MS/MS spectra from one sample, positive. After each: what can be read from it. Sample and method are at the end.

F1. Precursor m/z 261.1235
#1 56.9210 / 306
#2 68.0493 / 1598 (C4H6N+ (C10H11NO3 lost))
#3 70.0650 / 3352 (C4H8N+ (C10H9NO3 lost))
#4 86.0599 / 3042 (C4H8NO+ (C10H9NO2 lost))
#5 87.9760 / 340
#6 91.0537 / 443 (C7H7+ (C7H10N2O3 lost))
#7 98.0598 / 1335 (C5H8NO+ (C9H9NO2 lost))
#8 107.0491 / 1274 (C7H7O+ (C7H10N2O2 lost))
#9 114.0551 / 1086 (C5H8NO2+ (C9H9NO lost))
#10 119.0490 / 371
#11 120.0807 / 10000 (C8H10N+ (C6H7NO3 lost))
#12 120.8570 / 319
#13 124.1143 / 343
#14 136.0757 / 3091 (C8H10NO+ (C6H7NO2 lost))
#15 155.0808 / 400 (C7H11N2O2+ (C7H6O lost))
#16 261.1256 / 1003 (C14H17N2O3+ precursor)
ID: Ion formula C14H17N2O3+; adduct and structure open. Likely class: Carboxylic acids and derivatives. RT 6.2 min.

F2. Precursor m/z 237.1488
#1 55.0541 / 10000 (C4H7+ (C10H14O3 lost))
#2 55.9342 / 3125
#3 69.0696 / 1785 (C5H9+ (C9H12O3 lost))
#4 81.0697 / 1691 (C6H9+ (C8H12O3 lost))
#5 83.0489 / 1552 (C5H7O+ (C9H14O2 lost))
#6 83.0853 / 2448 (C6H11+ (C8H10O3 lost))
#7 93.0696 / 1530 (C7H9+ (C7H12O3 lost))
#8 97.0647 / 4329 (C6H9O+ (C8H12O2 lost))
#9 107.0854 / 1897 (C8H11+ (C6H10O3 lost))
#10 125.0596 / 5132 (C7H9O2+ (C7H12O lost))
#11 125.0959 / 1511 (C8H13O+ (C6H8O2 lost))
#12 135.1170 / 1329 (C10H15+ (C4H6O3 lost))
#13 139.0756 / 1783 (C8H11O2+ (C6H10O lost))
#14 153.0548 / 1864 (C8H9O3+ (C6H12 lost))
#15 155.0702 / 2496 (C8H11O3+ (C6H10 lost))
#16 163.1483 / 1852 (C12H19+ (C2H2O3 lost))
#17 167.0705 / 3469 (C9H11O3+ (C5H10 lost))
#18 237.1491 / 1671 (C14H21O3+ precursor)
ID: Ion formula C14H21O3+; adduct and structure open. Likely class: Pyrans. RT 5.7 min.

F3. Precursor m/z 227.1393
#1 55.0540 / 473
#2 58.0649 / 336
#3 68.0493 / 3811 (C4H6N+ (C7H13NO3 lost))
#4 69.0697 / 687
#5 70.0649 / 1481
#6 86.0598 / 7495 (C4H8NO+ (C7H11NO2 lost))
#7 86.0962 / 10000 (C5H12N+ (C6H7NO3 lost))
#8 93.0697 / 508
#9 100.1119 / 605
#10 114.0548 / 2262 (C5H8NO2+ (C6H11NO lost))
#11 114.0914 / 634 (C6H12NO+ (C5H7NO2 lost))
#12 121.0646 / 602
#13 136.1122 / 514 (C9H14N+ (C2H5NO3 lost))
#14 153.1382 / 786 (C9H17N2+ (C2H2O3 lost))
#15 227.1393 / 1351 (C11H19N2O3+ precursor)
ID: Formula C11H18N2O3, ion [M+H]+. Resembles cyclo(L-Leu-L-4-Hyp) (C1C(O)CC2C(=O)NC(CC(C)C)C(=O)N12) but not peak for peak; possibly an isomer. Class: Organic acids and derivatives > Carboxylic acids and derivatives. RT 5.9 min.

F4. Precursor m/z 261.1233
#1 68.0492 / 1979 (C4H6N+ (C10H11NO3 lost))
#2 70.0648 / 4309 (C4H8N+ (C10H9NO3 lost))
#3 86.0597 / 3318 (C4H8NO+ (C10H9NO2 lost))
#4 98.0598 / 961 (C5H8NO+ (C9H9NO2 lost))
#5 107.0488 / 1360 (C7H7O+ (C7H10N2O2 lost))
#6 113.0713 / 562 (C5H9N2O+ (C9H8O2 lost))
#7 114.0547 / 1844 (C5H8NO2+ (C9H9NO lost))
#8 120.0805 / 10000 (C8H10N+ (C6H7NO3 lost))
#9 136.0755 / 3091 (C8H10NO+ (C6H7NO2 lost))
#10 141.9151 / 429
#11 149.0240 / 411 (C8H5O3+ (C6H12N2 lost))
#12 154.0733 / 556
#13 155.0816 / 546 (C7H11N2O2+ (C7H6O lost))
#14 170.0679 / 482
#15 261.1257 / 761 (C14H17N2O3+ precursor)
ID: Ion C14H17N2O3+, likely [M+H]+ of C14H16N2O3; structure open. Likely class: Carboxylic acids and derivatives. RT 6.0 min.
Candidates for C14H16N2O3 [M+H]+, with the chance of each: cyclo(Phe-4-Hyp), O=C1C(Cc2ccccc2)N=C(O)C2CC(O)CN12 0.30; cyclo(tyrosyl-prolyl), O=C1NC(Cc2ccc(O)cc2)C(=O)N2CCCC12 0.27; cyclo(-L-Phe-D-6-Hyp), O=C1C(Cc2ccccc2)N=C(O)C2(O)CCCN12 0.09; O=C1NC(Cc2ccccc2)C(=O)N2CCC(O)C12 0.03; none of these 0.31

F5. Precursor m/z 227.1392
#1 55.0540 / 472
#2 68.0492 / 3992 (C4H6N+ (C7H13NO3 lost))
#3 69.0693 / 911 (C5H9+ (C6H10N2O3 lost))
#4 70.0649 / 1075 (C4H8N+ (C7H11NO3 lost))
#5 80.0492 / 419 (C5H6N+ (C6H13NO3 lost))
#6 81.0698 / 956 (C6H9+ (C5H10N2O3 lost))
#7 83.0851 / 419 (C6H11+ (C5H8N2O3 lost))
#8 84.0802 / 452
#9 86.0598 / 7568 (C4H8NO+ (C7H11NO2 lost))
#10 86.0962 / 10000 (C5H12N+ (C6H7NO3 lost))
#11 91.0542 / 408
#12 93.0700 / 414 (C7H9+ (C4H10N2O3 lost))
#13 114.0547 / 2377 (C5H8NO2+ (C6H11NO lost))
#14 114.0910 / 569 (C6H12NO+ (C5H7NO2 lost))
#15 136.1124 / 701 (C9H14N+ (C2H5NO3 lost))
#16 153.1385 / 873 (C9H17N2+ (C2H2O3 lost))
#17 181.1345 / 635
#18 227.1391 / 1121 (C11H19N2O3+ precursor)
ID: [M+H]+ of C11H18N2O3. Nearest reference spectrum cyclo(L-Leu-L-4-Hyp), CC(C)CC1NC(=O)C2CC(O)CN2C1=O; the fit is partial, so an isomer is as likely. Compound class: Organic acids and derivatives / Carboxylic acids and derivatives. RT 6.6 min.

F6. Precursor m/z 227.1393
#1 55.0541 / 412
#2 58.0649 / 439 (C3H8N+ (C8H11NO3 lost))
#3 60.0099 / 373
#4 68.0492 / 4688 (C4H6N+ (C7H13NO3 lost))
#5 69.0699 / 508 (C5H9+ (C6H10N2O3 lost))
#6 70.0649 / 1475 (C4H8N+ (C7H11NO3 lost))
#7 72.0442 / 715 (C3H6NO+ (C8H13NO2 lost))
#8 86.0598 / 7383 (C4H8NO+ (C7H11NO2 lost))
#9 86.0962 / 10000 (C5H12N+ (C6H7NO3 lost))
#10 93.0699 / 503 (C7H9+ (C4H10N2O3 lost))
#11 100.1120 / 637
#12 114.0548 / 2583 (C5H8NO2+ (C6H11NO lost))
#13 114.0910 / 609 (C6H12NO+ (C5H7NO2 lost))
#14 153.1382 / 714 (C9H17N2+ (C2H2O3 lost))
#15 165.7954 / 370
#16 227.1395 / 1323 (C11H19N2O3+ precursor)
ID: C11H18N2O3, [M+H]+: cyclo(L-Leu-L-4-Hyp) or an isomer (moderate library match). CC(C)CC1NC(=O)C2CC(O)CN2C1=O. Compound class: Organic acids and derivatives > Carboxylic acids and derivatives. RT 6.7 min.

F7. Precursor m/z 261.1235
#1 68.0492 / 2039 (C4H6N+ (C10H11NO3 lost))
#2 70.0649 / 3423 (C4H8N+ (C10H9NO3 lost))
#3 86.0598 / 3250 (C4H8NO+ (C10H9NO2 lost))
#4 98.0599 / 1528 (C5H8NO+ (C9H9NO2 lost))
#5 107.0490 / 2025 (C7H7O+ (C7H10N2O2 lost))
#6 114.0547 / 1387 (C5H8NO2+ (C9H9NO lost))
#7 120.0806 / 10000 (C8H10N+ (C6H7NO3 lost))
#8 136.0756 / 3020 (C8H10NO+ (C6H7NO2 lost))
#9 147.0436 / 365
#10 155.0812 / 606 (C7H11N2O2+ (C7H6O lost))
#11 170.0694 / 438
#12 170.0951 / 445
#13 183.8018 / 318
#14 203.1818 / 338
#15 215.1211 / 432
#16 242.7819 / 359
#17 251.1590 / 348
#18 261.1233 / 417 (C14H17N2O3+ precursor)
ID: Ion formula C14H17N2O3+; adduct and structure open. Likely class: Carboxylic acids and derivatives. RT 6.5 min.

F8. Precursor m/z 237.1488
#1 55.0542 / 10000 (C4H7+ (C10H14O3 lost))
#2 55.9343 / 2351
#3 69.0334 / 3699 (C4H5O+ (C10H16O2 lost))
#4 69.0698 / 4265 (C5H9+ (C9H12O3 lost))
#5 79.0541 / 1697 (C6H7+ (C8H14O3 lost))
#6 81.0697 / 1550 (C6H9+ (C8H12O3 lost))
#7 83.0127 / 2808 (C4H3O2+ (C10H18O lost))
#8 83.0491 / 1803 (C5H7O+ (C9H14O2 lost))
#9 93.0699 / 2440 (C7H9+ (C7H12O3 lost))
#10 95.0856 / 2124 (C7H11+ (C7H10O3 lost))
#11 97.0649 / 1904 (C6H9O+ (C8H12O2 lost))
#12 97.1012 / 1632 (C7H13+ (C7H8O3 lost))
#13 107.0856 / 1680 (C8H11+ (C6H10O3 lost))
#14 111.0441 / 3098 (C6H7O2+ (C8H14O lost))
#15 125.0235 / 3484 (C6H5O3+ (C8H16 lost))
#16 125.0599 / 1570 (C7H9O2+ (C7H12O lost))
#17 141.0551 / 3691 (C7H9O3+ (C7H12 lost))
#18 153.0549 / 4570 (C8H9O3+ (C6H12 lost))
ID: Ion formula C14H21O3+; adduct and structure open. RT 5.8 min.

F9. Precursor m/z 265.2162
#1 55.0540 / 2070 (C4H7+)
#2 67.0540 / 8662 (C5H7+ (C12H22O2 lost))
#3 68.0573 / 3728
#4 69.0695 / 1829 (C5H9+ (C12H20O2 lost))
#5 79.0541 / 1248 (C6H7+ (C11H22O2 lost))
#6 80.0572 / 1123
#7 81.0696 / 10000 (C6H9+ (C11H20O2 lost))
#8 82.0729 / 4062
#9 93.0696 / 1877 (C7H9+ (C10H20O2 lost))
#10 94.0734 / 1272
#11 95.0853 / 6812 (C7H11+ (C10H18O2 lost))
#12 96.0887 / 5518
#13 107.0854 / 952 (C8H11+ (C9H18O2 lost))
#14 109.1011 / 4634 (C8H13+ (C9H16O2 lost))
#15 110.1044 / 3281
#16 121.1014 / 1194 (C9H13+ (C8H16O2 lost))
#17 123.1163 / 1220 (C9H15+ (C8H14O2 lost))
#18 124.1204 / 1256
ID: Ion formula C17H29O2+; adduct and structure open. RT 6.3 min.

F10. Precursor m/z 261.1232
#1 68.0493 / 1245 (C4H6N+ (C10H11NO3 lost))
#2 70.0649 / 3337 (C4H8N+ (C10H9NO3 lost))
#3 86.0598 / 3027 (C4H8NO+ (C10H9NO2 lost))
#4 91.0540 / 442 (C7H7+ (C7H10N2O3 lost))
#5 98.0600 / 1145 (C5H8NO+ (C9H9NO2 lost))
#6 107.0490 / 1608 (C7H7O+ (C7H10N2O2 lost))
#7 113.0704 / 491 (C5H9N2O+ (C9H8O2 lost))
#8 114.0547 / 1289 (C5H8NO2+ (C9H9NO lost))
#9 120.0807 / 10000 (C8H10N+ (C6H7NO3 lost))
#10 136.0757 / 2703 (C8H10NO+ (C6H7NO2 lost))
#11 154.0727 / 473
#12 170.0686 / 470
#13 187.1225 / 393
#14 261.1253 / 591 (C14H17N2O3+ precursor)
ID: Ion formula C14H17N2O3+; adduct and structure open. Likely class: Carboxylic acids and derivatives. RT 6.4 min.

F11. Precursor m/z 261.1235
#1 67.0251 / 315
#2 68.0493 / 1842 (C4H6N+ (C10H11NO3 lost))
#3 70.0649 / 4202 (C4H8N+ (C10H9NO3 lost))
#4 83.0485 / 343
#5 86.0599 / 3408 (C4H8NO+ (C10H9NO2 lost))
#6 91.0541 / 460 (C7H7+ (C7H10N2O3 lost))
#7 98.0600 / 1338 (C5H8NO+ (C9H9NO2 lost))
#8 107.0489 / 1715 (C7H7O+ (C7H10N2O2 lost))
#9 111.0598 / 357
#10 114.0550 / 1390 (C5H8NO2+ (C9H9NO lost))
#11 120.0808 / 10000 (C8H10N+ (C6H7NO3 lost))
#12 136.0758 / 2964 (C8H10NO+ (C6H7NO2 lost))
#13 154.0740 / 406
#14 155.0817 / 417 (C7H11N2O2+ (C7H6O lost))
#15 170.0687 / 531
#16 261.1241 / 781 (C14H17N2O3+ precursor)
ID: Ion C14H17N2O3+, likely [M+H]+ of C14H16N2O3; structure open. Likely class: Carboxylic acids and derivatives. RT 6.8 min.
Candidates for C14H16N2O3 [M+H]+, with the chance of each: cyclo(Phe-4-Hyp), O=C1C(Cc2ccccc2)N=C(O)C2CC(O)CN12 0.30; cyclo(tyrosyl-prolyl), O=C1NC(Cc2ccc(O)cc2)C(=O)N2CCCC12 0.27; cyclo(-L-Phe-D-6-Hyp), O=C1C(Cc2ccccc2)N=C(O)C2(O)CCCN12 0.09; O=C1NC(Cc2ccccc2)C(=O)N2CCC(O)C12 0.03; none of these 0.31

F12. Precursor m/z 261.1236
#1 68.0491 / 1635 (C4H6N+ (C10H11NO3 lost))
#2 70.0649 / 3367 (C4H8N+ (C10H9NO3 lost))
#3 86.0598 / 3569 (C4H8NO+ (C10H9NO2 lost))
#4 89.9506 / 367
#5 91.0543 / 511 (C7H7+ (C7H10N2O3 lost))
#6 98.0601 / 1076 (C5H8NO+ (C9H9NO2 lost))
#7 107.0492 / 1455 (C7H7O+ (C7H10N2O2 lost))
#8 114.0547 / 1754 (C5H8NO2+ (C9H9NO lost))
#9 119.0495 / 402 (C8H7O+ (C6H10N2O2 lost))
#10 120.0807 / 10000 (C8H10N+ (C6H7NO3 lost))
#11 136.0757 / 3467 (C8H10NO+ (C6H7NO2 lost))
#12 155.0816 / 404 (C7H11N2O2+ (C7H6O lost))
#13 170.0678 / 412
#14 187.1234 / 462 (C12H15N2+ (C2H2O3 lost))
#15 261.1243 / 821 (C14H17N2O3+ precursor)
ID: Ion formula C14H17N2O3+; adduct and structure open. Likely class: Carboxylic acids and derivatives. RT 5.9 min.

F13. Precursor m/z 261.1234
#1 68.0492 / 1803 (C4H6N+ (C10H11NO3 lost))
#2 70.0649 / 3401 (C4H8N+ (C10H9NO3 lost))
#3 86.0598 / 3384 (C4H8NO+ (C10H9NO2 lost))
#4 91.0540 / 553 (C7H7+ (C7H10N2O3 lost))
#5 98.0601 / 930 (C5H8NO+ (C9H9NO2 lost))
#6 103.0545 / 312
#7 107.0490 / 1537 (C7H7O+ (C7H10N2O2 lost))
#8 114.0547 / 1542 (C5H8NO2+ (C9H9NO lost))
#9 120.0807 / 10000 (C8H10N+ (C6H7NO3 lost))
#10 136.0757 / 3123 (C8H10NO+ (C6H7NO2 lost))
#11 149.0230 / 430 (C8H5O3+ (C6H12N2 lost))
#12 170.0688 / 506
#13 185.8011 / 359
#14 233.1270 / 331
#15 261.1259 / 485 (C14H17N2O3+ precursor)
ID: Ion C14H17N2O3+, likely [M+H]+ of C14H16N2O3; structure open. Likely class: Carboxylic acids and derivatives. RT 5.8 min.
Candidates for C14H16N2O3 [M+H]+, with the chance of each: cyclo(Phe-4-Hyp), O=C1C(Cc2ccccc2)N=C(O)C2CC(O)CN12 0.30; cyclo(tyrosyl-prolyl), O=C1NC(Cc2ccc(O)cc2)C(=O)N2CCCC12 0.27; cyclo(-L-Phe-D-6-Hyp), O=C1C(Cc2ccccc2)N=C(O)C2(O)CCCN12 0.09; O=C1NC(Cc2ccccc2)C(=O)N2CCC(O)C12 0.03; none of these 0.31

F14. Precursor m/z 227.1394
#1 55.0541 / 911
#2 68.0492 / 4548 (C4H6N+ (C7H13NO3 lost))
#3 70.0648 / 1473 (C4H8N+ (C7H11NO3 lost))
#4 72.0442 / 679 (C3H6NO+ (C8H13NO2 lost))
#5 81.0697 / 679 (C6H9+ (C5H10N2O3 lost))
#6 86.0598 / 7793 (C4H8NO+ (C7H11NO2 lost))
#7 86.0961 / 10000 (C5H12N+ (C6H7NO3 lost))
#8 93.0701 / 556 (C7H9+ (C4H10N2O3 lost))
#9 95.0847 / 351
#10 100.1120 / 602
#11 114.0547 / 2454 (C5H8NO2+ (C6H11NO lost))
#12 114.0910 / 487 (C6H12NO+ (C5H7NO2 lost))
#13 116.1023 / 417
#14 136.1125 / 615 (C9H14N+ (C2H5NO3 lost))
#15 153.1387 / 627 (C9H17N2+ (C2H2O3 lost))
#16 181.1339 / 594 (C10H17N2O+ (CH2O2 lost))
#17 227.1392 / 1627 (C11H19N2O3+ precursor)
ID: [M+H]+ of C11H18N2O3. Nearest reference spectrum cyclo(L-Leu-L-4-Hyp), CC(C)CC1NC(=O)C2CC(O)CN2C1=O; the fit is partial, so an isomer is as likely. Class: Carboxylic acids and derivatives. RT 6.4 min.

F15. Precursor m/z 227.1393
#1 55.0541 / 397
#2 67.0542 / 457
#3 68.0492 / 3384 (C4H6N+ (C7H13NO3 lost))
#4 70.0650 / 974
#5 81.0698 / 579
#6 84.0443 / 356
#7 86.0598 / 6255 (C4H8NO+ (C7H11NO2 lost))
#8 86.0962 / 10000 (C5H12N+ (C6H7NO3 lost))
#9 93.0700 / 392
#10 95.0855 / 610
#11 100.1121 / 592
#12 114.0549 / 2300 (C5H8NO2+ (C6H11NO lost))
#13 114.0913 / 428 (C6H12NO+ (C5H7NO2 lost))
#14 136.1121 / 361 (C9H14N+ (C2H5NO3 lost))
#15 153.1385 / 573 (C9H17N2+ (C2H2O3 lost))
#16 181.1349 / 378
#17 199.1411 / 366
#18 227.1397 / 1606 (C11H19N2O3+ precursor)
ID: [M+H]+ of C11H18N2O3. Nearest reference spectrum cyclo(L-Leu-L-4-Hyp), CC(C)CC1NC(=O)C2CC(O)CN2C1=O; the fit is partial, so an isomer is as likely. (Organic acids and derivatives > Carboxylic acids and derivatives). RT 6.1 min.

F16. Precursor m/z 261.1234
#1 68.0493 / 2008 (C4H6N+ (C10H11NO3 lost))
#2 70.0649 / 3979 (C4H8N+ (C10H9NO3 lost))
#3 86.0598 / 3306 (C4H8NO+ (C10H9NO2 lost))
#4 91.0547 / 400 (C7H7+ (C7H10N2O3 lost))
#5 98.0597 / 1115 (C5H8NO+ (C9H9NO2 lost))
#6 107.0489 / 1781 (C7H7O+ (C7H10N2O2 lost))
#7 114.0548 / 1731 (C5H8NO2+ (C9H9NO lost))
#8 120.0807 / 10000 (C8H10N+ (C6H7NO3 lost))
#9 136.0757 / 3733 (C8H10NO+ (C6H7NO2 lost))
#10 155.0811 / 402 (C7H11N2O2+ (C7H6O lost))
#11 170.0953 / 481
#12 178.9426 / 393
#13 194.8479 / 403
#14 261.1245 / 715 (C14H17N2O3+ precursor)
ID: Ion formula C14H17N2O3+; adduct and structure open. Likely class: Carboxylic acids and derivatives. RT 6.0 min.

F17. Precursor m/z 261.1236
#1 68.0492 / 2035 (C4H6N+ (C10H11NO3 lost))
#2 70.0649 / 3276 (C4H8N+ (C10H9NO3 lost))
#3 86.0599 / 3350 (C4H8NO+ (C10H9NO2 lost))
#4 91.0542 / 389
#5 98.0598 / 1214 (C5H8NO+ (C9H9NO2 lost))
#6 107.0488 / 1548 (C7H7O+ (C7H10N2O2 lost))
#7 114.0548 / 1494 (C5H8NO2+ (C9H9NO lost))
#8 120.0807 / 10000 (C8H10N+ (C6H7NO3 lost))
#9 136.0757 / 3125 (C8H10NO+ (C6H7NO2 lost))
#10 155.0818 / 557 (C7H11N2O2+ (C7H6O lost))
#11 219.8583 / 374
#12 261.1253 / 369 (C14H17N2O3+ precursor)
ID: Ion C14H17N2O3+, likely [M+H]+ of C14H16N2O3; structure open. Likely class: Carboxylic acids and derivatives. RT 6.1 min.
Candidates for C14H16N2O3 [M+H]+, with the chance of each: cyclo(Phe-4-Hyp), O=C1C(Cc2ccccc2)N=C(O)C2CC(O)CN12 0.30; cyclo(tyrosyl-prolyl), O=C1NC(Cc2ccc(O)cc2)C(=O)N2CCCC12 0.27; cyclo(-L-Phe-D-6-Hyp), O=C1C(Cc2ccccc2)N=C(O)C2(O)CCCN12 0.09; O=C1NC(Cc2ccccc2)C(=O)N2CCC(O)C12 0.03; none of these 0.31

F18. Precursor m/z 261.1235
#1 68.0492 / 1726 (C4H6N+ (C10H11NO3 lost))
#2 70.0649 / 3254 (C4H8N+ (C10H9NO3 lost))
#3 86.0598 / 2915 (C4H8NO+ (C10H9NO2 lost))
#4 98.0598 / 1072 (C5H8NO+ (C9H9NO2 lost))
#5 107.0488 / 1506 (C7H7O+ (C7H10N2O2 lost))
#6 113.0713 / 373
#7 114.0548 / 1582 (C5H8NO2+ (C9H9NO lost))
#8 119.0489 / 441 (C8H7O+ (C6H10N2O2 lost))
#9 120.0807 / 10000 (C8H10N+ (C6H7NO3 lost))
#10 136.0756 / 3210 (C8H10NO+ (C6H7NO2 lost))
#11 143.9894 / 338
#12 155.0814 / 648 (C7H11N2O2+ (C7H6O lost))
#13 167.8466 / 348
#14 183.7983 / 401
#15 261.1255 / 670 (C14H17N2O3+ precursor)
ID: Ion formula C14H17N2O3+; adduct and structure open. Likely class: Carboxylic acids and derivatives. RT 6.2 min.

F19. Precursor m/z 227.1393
#1 55.0541 / 1024
#2 67.0539 / 696 (C5H7+ (C6H12N2O3 lost))
#3 68.0492 / 4292 (C4H6N+ (C7H13NO3 lost))
#4 69.0696 / 564 (C5H9+ (C6H10N2O3 lost))
#5 70.0649 / 1417 (C4H8N+ (C7H11NO3 lost))
#6 72.0443 / 533 (C3H6NO+ (C8H13NO2 lost))
#7 81.0694 / 547 (C6H9+ (C5H10N2O3 lost))
#8 83.0127 / 596
#9 86.0598 / 7231 (C4H8NO+ (C7H11NO2 lost))
#10 86.0962 / 10000 (C5H12N+ (C6H7NO3 lost))
#11 95.0855 / 567
#12 100.1119 / 479
#13 107.0856 / 703 (C8H11+ (C3H8N2O3 lost))
#14 109.1009 / 446
#15 114.0549 / 2349 (C5H8NO2+ (C6H11NO lost))
#16 114.0912 / 754 (C6H12NO+ (C5H7NO2 lost))
#17 153.1389 / 721 (C9H17N2+ (C2H2O3 lost))
#18 227.1388 / 865 (C11H19N2O3+ precursor)
ID: Level 3: C11H18N2O3 | [M+H]+ | cyclo(L-Leu-L-4-Hyp) or isomer | CC(C)CC1NC(=O)C2CC(O)CN2C1=O. Compound class: Organic acids and derivatives / Carboxylic acids and derivatives. RT 5.8 min.

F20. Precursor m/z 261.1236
#1 68.0493 / 1631 (C4H6N+ (C10H11NO3 lost))
#2 70.0649 / 3330 (C4H8N+ (C10H9NO3 lost))
#3 86.0598 / 2849 (C4H8NO+ (C10H9NO2 lost))
#4 86.0959 / 331
#5 91.0537 / 392
#6 96.0098 / 336
#7 98.0599 / 1088 (C5H8NO+ (C9H9NO2 lost))
#8 107.0489 / 1805 (C7H7O+ (C7H10N2O2 lost))
#9 114.0549 / 962 (C5H8NO2+ (C9H9NO lost))
#10 119.0489 / 498 (C8H7O+ (C6H10N2O2 lost))
#11 120.0807 / 10000 (C8H10N+ (C6H7NO3 lost))
#12 136.0757 / 2542 (C8H10NO+ (C6H7NO2 lost))
#13 149.0223 / 354
#14 155.0828 / 436
#15 170.0682 / 354
#16 189.2237 / 294
#17 218.8769 / 334
#18 261.1256 / 819 (C14H17N2O3+ precursor)
ID: Ion formula C14H17N2O3+; adduct and structure open. Likely class: Carboxylic acids and derivatives. RT 5.7 min.

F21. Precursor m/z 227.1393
#1 55.0541 / 460
#2 57.0699 / 364
#3 67.0540 / 364 (C5H7+ (C6H12N2O3 lost))
#4 68.0492 / 3174 (C4H6N+ (C7H13NO3 lost))
#5 70.0649 / 1467 (C4H8N+ (C7H11NO3 lost))
#6 72.0444 / 682 (C3H6NO+ (C8H13NO2 lost))
#7 79.0543 / 305
#8 80.0492 / 438 (C5H6N+ (C6H13NO3 lost))
#9 81.0696 / 533 (C6H9+ (C5H10N2O3 lost))
#10 86.0598 / 6699 (C4H8NO+ (C7H11NO2 lost))
#11 86.0962 / 10000 (C5H12N+ (C6H7NO3 lost))
#12 100.1120 / 728
#13 114.0548 / 2198 (C5H8NO2+ (C6H11NO lost))
#14 153.1387 / 770 (C9H17N2+ (C2H2O3 lost))
#15 181.0143 / 341
#16 227.1391 / 1599 (C11H19N2O3+ precursor)
ID: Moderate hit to cyclo(L-Leu-L-4-Hyp), C1(CC(C)C)NC(=O)C2CC(O)CN2C1=O; C11H18N2O3 as [M+H]+. The formula is firmer than the structure. Class: Organic acids and derivatives / Carboxylic acids and derivatives. RT 6.1 min.

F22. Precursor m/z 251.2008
#1 55.0541 / 1814 (C4H7+ (C12H20O2 lost))
#2 67.0541 / 8418 (C5H7+ (C11H20O2 lost))
#3 69.0697 / 1332 (C5H9+ (C11H18O2 lost))
#4 79.0540 / 1996 (C6H7+ (C10H20O2 lost))
#5 81.0697 / 7617 (C6H9+ (C10H18O2 lost))
#6 83.0490 / 587 (C5H7O+ (C11H20O lost))
#7 93.0698 / 2026 (C7H9+ (C9H18O2 lost))
#8 95.0854 / 10000 (C7H11+ (C9H16O2 lost))
#9 97.0649 / 484 (C6H9O+ (C10H18O lost))
#10 107.0854 / 1171 (C8H11+ (C8H16O2 lost))
#11 109.1010 / 5498 (C8H13+ (C8H14O2 lost))
#12 110.0710 / 781
#13 121.1013 / 1162 (C9H13+ (C7H14O2 lost))
#14 123.1168 / 1126 (C9H15+ (C7H12O2 lost))
#15 131.0861 / 538 (C10H11+ (C6H16O2 lost))
#16 135.1164 / 642 (C10H15+ (C6H12O2 lost))
#17 149.1318 / 534 (C11H17+ (C5H10O2 lost))
#18 159.1167 / 521
ID: Ion formula C16H27O2+; adduct and structure open. Likely class: Fatty Acyls. RT 6.0 min.

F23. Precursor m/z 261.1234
#1 55.0683 / 338
#2 68.0497 / 1676 (C4H6N+ (C10H11NO3 lost))
#3 70.0654 / 3875 (C4H8N+ (C10H9NO3 lost))
#4 86.0603 / 3293 (C4H8NO+ (C10H9NO2 lost))
#5 98.0603 / 1108 (C5H8NO+ (C9H9NO2 lost))
#6 107.0498 / 1844 (C7H7O+ (C7H10N2O2 lost))
#7 114.0557 / 1846 (C5H8NO2+ (C9H9NO lost))
#8 120.0815 / 10000 (C8H10N+ (C6H7NO3 lost))
#9 136.0765 / 3127 (C8H10NO+ (C6H7NO2 lost))
#10 154.0751 / 562
#11 261.1263 / 803
ID: Ion C14H17N2O3+, likely [M+H]+ of C14H16N2O3; structure open. Likely class: Carboxylic acids and derivatives. RT 5.8 min.
Candidates for C14H16N2O3 [M+H]+, with the chance of each: cyclo(Phe-4-Hyp), O=C1C(Cc2ccccc2)N=C(O)C2CC(O)CN12 0.30; cyclo(tyrosyl-prolyl), O=C1NC(Cc2ccc(O)cc2)C(=O)N2CCCC12 0.27; cyclo(-L-Phe-D-6-Hyp), O=C1C(Cc2ccccc2)N=C(O)C2(O)CCCN12 0.09; O=C1NC(Cc2ccccc2)C(=O)N2CCC(O)C12 0.03; none of these 0.31

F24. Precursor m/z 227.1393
#1 55.0542 / 428
#2 58.0285 / 462
#3 68.0492 / 3699 (C4H6N+ (C7H13NO3 lost))
#4 69.0696 / 595 (C5H9+ (C6H10N2O3 lost))
#5 70.0650 / 1152 (C4H8N+ (C7H11NO3 lost))
#6 72.0443 / 480 (C3H6NO+ (C8H13NO2 lost))
#7 80.0493 / 482 (C5H6N+ (C6H13NO3 lost))
#8 81.0698 / 495 (C6H9+ (C5H10N2O3 lost))
#9 86.0598 / 6299 (C4H8NO+ (C7H11NO2 lost))
#10 86.0962 / 10000 (C5H12N+ (C6H7NO3 lost))
#11 91.0542 / 511
#12 93.0696 / 552 (C7H9+ (C4H10N2O3 lost))
#13 100.1120 / 716
#14 114.0548 / 2229 (C5H8NO2+ (C6H11NO lost))
#15 114.0915 / 656 (C6H12NO+ (C5H7NO2 lost))
#16 153.1388 / 701 (C9H17N2+ (C2H2O3 lost))
#17 181.1340 / 398 (C10H17N2O+ (CH2O2 lost))
#18 227.1395 / 1887 (C11H19N2O3+ precursor)
ID: [M+H]+ of C11H18N2O3. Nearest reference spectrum cyclo(L-Leu-L-4-Hyp), CC(C)CC1NC(=O)C2CC(O)CN2C1=O; the fit is partial, so an isomer is as likely. Class: Carboxylic acids and derivatives. RT 6.0 min.

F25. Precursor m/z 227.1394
#1 55.0541 / 698
#2 68.0493 / 4556 (C4H6N+ (C7H13NO3 lost))
#3 70.0650 / 1868 (C4H8N+ (C7H11NO3 lost))
#4 72.0442 / 590 (C3H6NO+ (C8H13NO2 lost))
#5 80.0496 / 370 (C5H6N+ (C6H13NO3 lost))
#6 81.0697 / 500 (C6H9+ (C5H10N2O3 lost))
#7 86.0599 / 7334 (C4H8NO+ (C7H11NO2 lost))
#8 86.0962 / 10000 (C5H12N+ (C6H7NO3 lost))
#9 87.8769 / 356
#10 100.1121 / 815
#11 114.0550 / 2281 (C5H8NO2+ (C6H11NO lost))
#12 114.0915 / 503 (C6H12NO+ (C5H7NO2 lost))
#13 124.1118 / 393 (C8H14N+ (C3H5NO3 lost))
#14 136.1119 / 679 (C9H14N+ (C2H5NO3 lost))
#15 153.1393 / 823 (C9H17N2+ (C2H2O3 lost))
#16 181.1351 / 414
#17 227.1392 / 1351 (C11H19N2O3+ precursor)
ID: Formula C11H18N2O3, ion [M+H]+. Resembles cyclo(L-Leu-L-4-Hyp) (CC(C)CC1NC(=O)C2CC(O)CN2C1=O) but not peak for peak; possibly an isomer. Compound class: Organic acids and derivatives > Carboxylic acids and derivatives. RT 6.4 min.

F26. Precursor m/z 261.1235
#1 68.0493 / 1763 (C4H6N+ (C10H11NO3 lost))
#2 70.0650 / 4497 (C4H8N+ (C10H9NO3 lost))
#3 86.0599 / 3113 (C4H8NO+ (C10H9NO2 lost))
#4 98.0602 / 771 (C5H8NO+ (C9H9NO2 lost))
#5 107.0491 / 1766 (C7H7O+ (C7H10N2O2 lost))
#6 110.0176 / 371
#7 114.0550 / 1744 (C5H8NO2+ (C9H9NO lost))
#8 120.0808 / 10000 (C8H10N+ (C6H7NO3 lost))
#9 136.0759 / 3157 (C8H10NO+ (C6H7NO2 lost))
#10 149.0245 / 346
#11 155.0815 / 442 (C7H11N2O2+ (C7H6O lost))
#12 261.1251 / 731 (C14H17N2O3+ precursor)
ID: Ion C14H17N2O3+, likely [M+H]+ of C14H16N2O3; structure open. Likely class: Carboxylic acids and derivatives. RT 6.6 min.
Candidates for C14H16N2O3 [M+H]+, with the chance of each: cyclo(Phe-4-Hyp), O=C1C(Cc2ccccc2)N=C(O)C2CC(O)CN12 0.30; cyclo(tyrosyl-prolyl), O=C1NC(Cc2ccc(O)cc2)C(=O)N2CCCC12 0.27; cyclo(-L-Phe-D-6-Hyp), O=C1C(Cc2ccccc2)N=C(O)C2(O)CCCN12 0.09; O=C1NC(Cc2ccccc2)C(=O)N2CCC(O)C12 0.03; none of these 0.31

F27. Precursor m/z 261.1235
#1 68.0492 / 1263 (C4H6N+ (C10H11NO3 lost))
#2 70.0649 / 3865 (C4H8N+ (C10H9NO3 lost))
#3 86.0598 / 2681 (C4H8NO+ (C10H9NO2 lost))
#4 98.0597 / 1103 (C5H8NO+ (C9H9NO2 lost))
#5 107.0490 / 1803 (C7H7O+ (C7H10N2O2 lost))
#6 113.0705 / 371
#7 114.0549 / 1344 (C5H8NO2+ (C9H9NO lost))
#8 120.0807 / 10000 (C8H10N+ (C6H7NO3 lost))
#9 136.0757 / 2360 (C8H10NO+ (C6H7NO2 lost))
#10 149.0241 / 454 (C8H5O3+ (C6H12N2 lost))
#11 155.0812 / 569 (C7H11N2O2+ (C7H6O lost))
#12 170.0688 / 401
#13 215.1194 / 357
#14 261.1239 / 867 (C14H17N2O3+ precursor)
ID: Ion formula C14H17N2O3+; adduct and structure open. Likely class: Carboxylic acids and derivatives. RT 6.6 min.

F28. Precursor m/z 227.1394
#1 55.0541 / 1260
#2 67.0542 / 850 (C5H7+ (C6H12N2O3 lost))
#3 68.0492 / 3728 (C4H6N+ (C7H13NO3 lost))
#4 69.0698 / 656 (C5H9+ (C6H10N2O3 lost))
#5 70.0648 / 1293 (C4H8N+ (C7H11NO3 lost))
#6 72.0440 / 625 (C3H6NO+ (C8H13NO2 lost))
#7 81.0695 / 707 (C6H9+ (C5H10N2O3 lost))
#8 84.0441 / 457
#9 84.0500 / 396
#10 86.0599 / 7803 (C4H8NO+ (C7H11NO2 lost))
#11 86.0962 / 10000 (C5H12N+ (C6H7NO3 lost))
#12 93.0696 / 1079 (C7H9+ (C4H10N2O3 lost))
#13 95.0854 / 914
#14 100.1121 / 505
#15 114.0549 / 2146 (C5H8NO2+ (C6H11NO lost))
#16 114.0912 / 974 (C6H12NO+ (C5H7NO2 lost))
#17 153.1381 / 526 (C9H17N2+ (C2H2O3 lost))
#18 227.1389 / 1262 (C11H19N2O3+ precursor)
ID: Tentative: cyclo(L-Leu-L-4-Hyp) (C11H18N2O3, [M+H]+), CC(C)CC1NC(=O)C2CC(O)CN2C1=O, or a close isomer. Belongs to Carboxylic acids and derivatives. RT 6.2 min.

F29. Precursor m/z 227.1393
#1 55.0543 / 547
#2 57.0700 / 554
#3 68.0493 / 3772 (C4H6N+ (C7H13NO3 lost))
#4 69.0696 / 667 (C5H9+ (C6H10N2O3 lost))
#5 70.0649 / 1368 (C4H8N+ (C7H11NO3 lost))
#6 72.0443 / 783 (C3H6NO+ (C8H13NO2 lost))
#7 84.0442 / 542
#8 86.0599 / 6528 (C4H8NO+ (C7H11NO2 lost))
#9 86.0962 / 10000 (C5H12N+ (C6H7NO3 lost))
#10 93.0698 / 446 (C7H9+ (C4H10N2O3 lost))
#11 100.1122 / 497
#12 114.0549 / 2463 (C5H8NO2+ (C6H11NO lost))
#13 114.0912 / 626 (C6H12NO+ (C5H7NO2 lost))
#14 124.1125 / 466 (C8H14N+ (C3H5NO3 lost))
#15 136.1126 / 460 (C9H14N+ (C2H5NO3 lost))
#16 153.1389 / 756 (C9H17N2+ (C2H2O3 lost))
#17 181.1350 / 533
#18 227.1393 / 1100 (C11H19N2O3+ precursor)
ID: Formula C11H18N2O3, ion [M+H]+. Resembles cyclo(L-Leu-L-4-Hyp) (CC(C)CC1NC(=O)C2CC(O)CN2C1=O) but not peak for peak; possibly an isomer. Compound class: Organic acids and derivatives > Carboxylic acids and derivatives. RT 6.5 min.

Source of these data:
Organism: Amycolatopsis japonicum
MS platform: Orbitrap ID-X
Preparation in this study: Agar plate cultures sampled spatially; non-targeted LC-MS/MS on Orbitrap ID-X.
Setting: agar plate
Title: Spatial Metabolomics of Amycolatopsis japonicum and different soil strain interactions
